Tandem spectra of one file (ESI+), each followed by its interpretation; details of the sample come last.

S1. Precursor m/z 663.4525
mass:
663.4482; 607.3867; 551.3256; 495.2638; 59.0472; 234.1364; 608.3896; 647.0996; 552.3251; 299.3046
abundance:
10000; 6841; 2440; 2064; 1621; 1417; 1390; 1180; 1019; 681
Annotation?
C42H64O4P+; most likely C42H63O4P as [M+H]+. No structure assigned. Estimated probability 0.91.
Peak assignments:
- m/z 663.4482 precursor
- m/z 607.3867 C38H56O4P+ (loss of C4H8)
- m/z 551.3256 C34H48O4P+
- m/z 495.2638 C30H40O4P+
Ranked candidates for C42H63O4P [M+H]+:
- Tris(2,4-di-tert-butylphenyl)phosphate, CC(C)(C)c1ccc(OP(=O)(Oc2ccc(C(C)(C)C)cc2C(C)(C)C)Oc2ccc(C(C)(C)C)cc2C(C)(C)C)c(C(C)(C)C)c1: 0.43
- none of these: 0.57

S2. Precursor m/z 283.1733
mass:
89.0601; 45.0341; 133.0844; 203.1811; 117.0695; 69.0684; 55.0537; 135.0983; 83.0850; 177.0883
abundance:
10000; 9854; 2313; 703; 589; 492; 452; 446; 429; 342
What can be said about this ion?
The ion is C12H27O7+. May be an in-source fragment. Estimated probability 0.99.
Peak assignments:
- m/z 133.0844 C6H13O3+
- m/z 117.0695 C9H9+
- m/z 89.0601 C4H9O2+
- m/z 83.0850 C6H11+
- m/z 69.0684 C5H9+
- m/z 55.0537 C4H7+
- m/z 45.0341 C2H5O+

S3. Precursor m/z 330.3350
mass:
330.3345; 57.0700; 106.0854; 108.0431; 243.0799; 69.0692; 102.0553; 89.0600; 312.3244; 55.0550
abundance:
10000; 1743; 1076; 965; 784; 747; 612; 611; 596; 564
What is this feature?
The ion is C20H44NO2+. Estimated probability 0.95.
Peak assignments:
- m/z 330.3345 precursor
- m/z 312.3244 C20H42NO+ (loss of H2O)
- m/z 69.0692 C5H9+
- m/z 57.0700 C4H9+
- m/z 55.0550 C4H7+

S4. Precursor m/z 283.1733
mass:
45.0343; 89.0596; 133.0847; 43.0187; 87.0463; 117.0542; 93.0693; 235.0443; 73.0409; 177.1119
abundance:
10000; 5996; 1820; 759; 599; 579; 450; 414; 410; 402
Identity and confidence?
The ion is C12H27O7+. Likely class: Organooxygen compounds. May be an in-source fragment. Estimated probability 0.99.
Peak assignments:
- m/z 177.1119 C8H17O4+
- m/z 133.0847 C6H13O3+
- m/z 117.0542 C5H9O3+
- m/z 93.0693 C7H9+
- m/z 89.0596 C4H9O2+
- m/z 45.0343 C2H5O+
- m/z 43.0187 C2H3O+

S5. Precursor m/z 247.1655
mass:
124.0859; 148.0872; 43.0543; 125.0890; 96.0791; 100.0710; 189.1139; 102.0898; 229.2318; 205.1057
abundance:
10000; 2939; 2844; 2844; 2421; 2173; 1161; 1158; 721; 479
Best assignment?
The ion is C12H19N6+. Estimated probability 0.92.
Peak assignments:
- m/z 189.1139 C10H13N4+ (loss of C2H6N2)
- m/z 148.0872 C8H10N3+ (loss of C4H9N3)
- m/z 124.0859 C6H10N3+
- m/z 96.0791 C6H10N+
- m/z 43.0543 C3H7+

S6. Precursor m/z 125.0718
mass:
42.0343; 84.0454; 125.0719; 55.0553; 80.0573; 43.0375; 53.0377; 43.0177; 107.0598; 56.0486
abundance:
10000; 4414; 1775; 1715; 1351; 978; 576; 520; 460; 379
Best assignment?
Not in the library, but it fragments like 2,3,5-Trimethylpyrazine (Cc1cnc(C)c(C)n1) offset by +1.9793 = +O -CH2. That gives C6H8N2O ([M+H]+). Treat the relationship as a lead only.
Peak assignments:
- m/z 125.0719 precursor
- m/z 107.0598 C6H7N2+ (loss of H2O)
- m/z 84.0454 C4H6NO+ (loss of C2H3N)
- m/z 56.0486 C3H6N+ (loss of C3H3NO)
- m/z 55.0553 C4H7+ (loss of C2H2N2O)
- m/z 53.0377 C4H5+ (loss of C2H4N2O)
- m/z 43.0177 C2H3O+ (loss of C4H6N2)
- m/z 42.0343 C2H4N+ (loss of C4H5NO)

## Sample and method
Source: Homo sapiens
Instrument: 6545 Q-TOF LC/MS
Title: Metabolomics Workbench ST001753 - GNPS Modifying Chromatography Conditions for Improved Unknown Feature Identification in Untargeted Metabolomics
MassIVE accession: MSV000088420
